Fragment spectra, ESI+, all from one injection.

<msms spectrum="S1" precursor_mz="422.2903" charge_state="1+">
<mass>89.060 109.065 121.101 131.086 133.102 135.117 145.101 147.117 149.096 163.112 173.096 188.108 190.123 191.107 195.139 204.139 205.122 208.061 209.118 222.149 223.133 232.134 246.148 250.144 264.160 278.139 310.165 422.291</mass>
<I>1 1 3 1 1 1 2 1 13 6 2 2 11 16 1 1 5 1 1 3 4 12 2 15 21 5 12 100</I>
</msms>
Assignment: Ion formula probably C24H40NO5+. Eluted at 656 s.

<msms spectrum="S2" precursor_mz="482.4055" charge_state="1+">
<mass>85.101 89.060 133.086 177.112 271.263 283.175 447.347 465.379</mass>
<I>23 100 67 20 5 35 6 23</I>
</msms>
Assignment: Peaks explained: 465.379 C25H53O7+, 283.175 C12H27O7+, 85.101 C6H13+. C25H56NO7+; most likely C25H52O7 as [M+NH4]+. No structure assigned. Likely class: Organooxygen compounds. Eluted at 658 s.
Possible structures for C25H52O7 [M+NH4]+ (probability): CCCCCCCCCCCCCOCCOCCOCCOCCOCCOCCO, p=30% | CC(C)CCCCCCCCCCOCCOCCOCCOCCOCCOCCO, p=9% | other, p=61%

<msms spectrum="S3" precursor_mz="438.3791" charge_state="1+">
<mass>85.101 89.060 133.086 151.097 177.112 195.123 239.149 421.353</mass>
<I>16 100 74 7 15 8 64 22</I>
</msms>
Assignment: Assigned ions: 421.353 C23H49O6+, 239.149 C10H23O6+, 195.123 C8H19O5+, 151.097 C6H15O4+, 85.101 C6H13+. C23H52NO6+; most likely C23H48O6 as [M+NH4]+. No structure assigned. Likely class: Organooxygen compounds. Eluted at 661 s.
Possible structures for C23H48O6 [M+NH4]+ (probability): 2-[2-[2-[2-(2-tridecoxyethoxy)ethoxy]ethoxy]ethoxy]ethanol, CCCCCCCCCCCCCOCCOCCOCCOCCOCCO, p=30% | other, p=70%

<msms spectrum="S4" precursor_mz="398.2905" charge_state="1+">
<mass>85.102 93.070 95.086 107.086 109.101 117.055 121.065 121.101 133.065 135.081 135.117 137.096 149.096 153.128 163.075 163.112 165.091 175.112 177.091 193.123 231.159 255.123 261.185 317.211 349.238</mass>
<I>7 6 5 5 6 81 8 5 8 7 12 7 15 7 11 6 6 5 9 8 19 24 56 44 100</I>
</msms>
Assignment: Fragments: 349.238 C21H33O4+, 317.211 C20H29O3+, 117.055 C5H9O3+. C22H40NO5+; most likely C22H36O5 as [M+NH4]+. No structure assigned. Eluted at 661 s.

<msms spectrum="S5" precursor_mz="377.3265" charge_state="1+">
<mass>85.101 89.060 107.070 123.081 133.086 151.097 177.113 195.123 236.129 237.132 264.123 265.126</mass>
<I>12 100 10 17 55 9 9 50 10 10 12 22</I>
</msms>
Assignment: Peaks explained: 195.123 C8H19O5+, 151.097 C6H15O4+, 123.081 C8H11O+, 107.070 C4H11O3+, 85.101 C6H13+. C21H45O5+; most likely C21H44O5 as [M+H]+. No structure assigned. Likely class: Organooxygen compounds. Eluted at 664 s.
Possible structures for C21H44O5 [M+H]+ (probability): 2-[2-[2-(2-tridecoxyethoxy)ethoxy]ethoxy]ethanol, CCCCCCCCCCCCCOCCOCCOCCOCCO, p=43% | 2-[2-[2-[2-(11-methyldodecoxy)ethoxy]ethoxy]ethoxy]ethanol, CC(C)CCCCCCCCCCOCCOCCOCCOCCO, p=5% | other, p=52%

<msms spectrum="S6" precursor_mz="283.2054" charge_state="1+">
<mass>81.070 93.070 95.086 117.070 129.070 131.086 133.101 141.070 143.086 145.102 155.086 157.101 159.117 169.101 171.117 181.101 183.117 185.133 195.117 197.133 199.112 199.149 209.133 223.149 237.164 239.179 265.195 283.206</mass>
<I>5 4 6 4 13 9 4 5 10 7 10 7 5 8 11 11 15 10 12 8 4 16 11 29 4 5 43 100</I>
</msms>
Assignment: Main product ions: 265.195 C20H25+, 223.149 C17H19+. The ion is C20H27O+. Eluted at 666 s.

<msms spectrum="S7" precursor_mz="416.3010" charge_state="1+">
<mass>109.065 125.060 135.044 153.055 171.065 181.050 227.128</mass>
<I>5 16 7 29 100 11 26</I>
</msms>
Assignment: Fragments: 171.065 C8H11O4+, 153.055 C8H9O3+. The ion is C22H42NO6+. Likely class: Carboxylic acids and derivatives. Eluted at 669 s.

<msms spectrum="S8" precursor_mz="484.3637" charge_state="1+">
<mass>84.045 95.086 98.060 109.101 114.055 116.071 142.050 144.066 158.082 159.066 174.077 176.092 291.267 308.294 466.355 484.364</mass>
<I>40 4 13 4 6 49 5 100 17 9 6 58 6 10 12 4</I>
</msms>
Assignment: Main product ions: 176.092 C7H14NO4+, 158.082 C7H12NO3+, 144.066 C6H10NO3+, 116.071 C5H10NO2+, 98.060 C5H8NO+, 84.045 C4H6NO+. C27H50NO6+; most likely C27H49NO6 as [M+H]+. No structure assigned. Likely class: Carboxylic acids and derivatives. Eluted at 676 s.
Possible structures for C27H49NO6 [M+H]+ (probability): CCCCCCCCC=CCCCCCCCC(O)CC(=O)NC(CCC(=O)OC)C(=O)OC (in silico), p=18% | other, p=82%

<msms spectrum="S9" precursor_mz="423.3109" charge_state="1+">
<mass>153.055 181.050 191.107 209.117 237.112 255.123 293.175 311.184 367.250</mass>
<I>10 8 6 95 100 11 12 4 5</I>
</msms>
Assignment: The ion is C25H43O5+. Eluted at 677 s.

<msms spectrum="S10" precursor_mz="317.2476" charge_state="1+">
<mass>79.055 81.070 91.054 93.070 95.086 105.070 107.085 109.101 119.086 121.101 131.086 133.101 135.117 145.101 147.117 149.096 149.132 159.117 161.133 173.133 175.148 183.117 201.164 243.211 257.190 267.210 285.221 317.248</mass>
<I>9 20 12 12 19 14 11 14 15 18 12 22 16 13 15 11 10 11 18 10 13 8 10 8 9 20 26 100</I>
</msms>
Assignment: Assigned ions: 285.221 C20H29O+, 133.101 C10H13+. Level 3: related to FA 20:5 ethyl ester, with -CH2 (-14.0157 Da). So [M+H]+ of C21H32O2. Most simply one CH2 fewer (demethylated form or lower homolog), position undetermined. Eluted at 678 s.

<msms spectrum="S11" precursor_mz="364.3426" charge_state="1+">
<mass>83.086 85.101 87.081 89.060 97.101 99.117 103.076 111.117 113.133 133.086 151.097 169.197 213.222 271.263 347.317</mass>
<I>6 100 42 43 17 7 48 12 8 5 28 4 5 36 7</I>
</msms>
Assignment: C20H46NO4+; most likely C20H42O4 as [M+NH4]+. No structure assigned. Likely class: Organooxygen compounds. Eluted at 679 s.
Possible structures for C20H42O4 [M+NH4]+ (probability): 2-[2-(2-tetradecoxyethoxy)ethoxy]ethanol, CCCCCCCCCCCCCCOCCOCCOCCO, p=10% | CCCCCCCCCCCCOCCOCC(C)OCC(C)O (in silico), p=6% | other, p=84%

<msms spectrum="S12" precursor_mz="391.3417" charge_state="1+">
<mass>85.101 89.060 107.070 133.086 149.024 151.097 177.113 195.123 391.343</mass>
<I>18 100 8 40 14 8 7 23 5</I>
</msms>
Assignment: Fragment formulas: 195.123 C8H19O5+, 151.097 C6H15O4+, 107.070 C4H11O3+, 85.101 C6H13+. The ion is C22H47O5+. Likely class: Organooxygen compounds. Eluted at 681 s.

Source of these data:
Source: Pseudo-nitzschia delicatissima
Instrument: Q-Exactive
Extract: unfiltered
Material: culture dissolved organic matter
Title: Pseudonitzschia Metabolomes
Keywords: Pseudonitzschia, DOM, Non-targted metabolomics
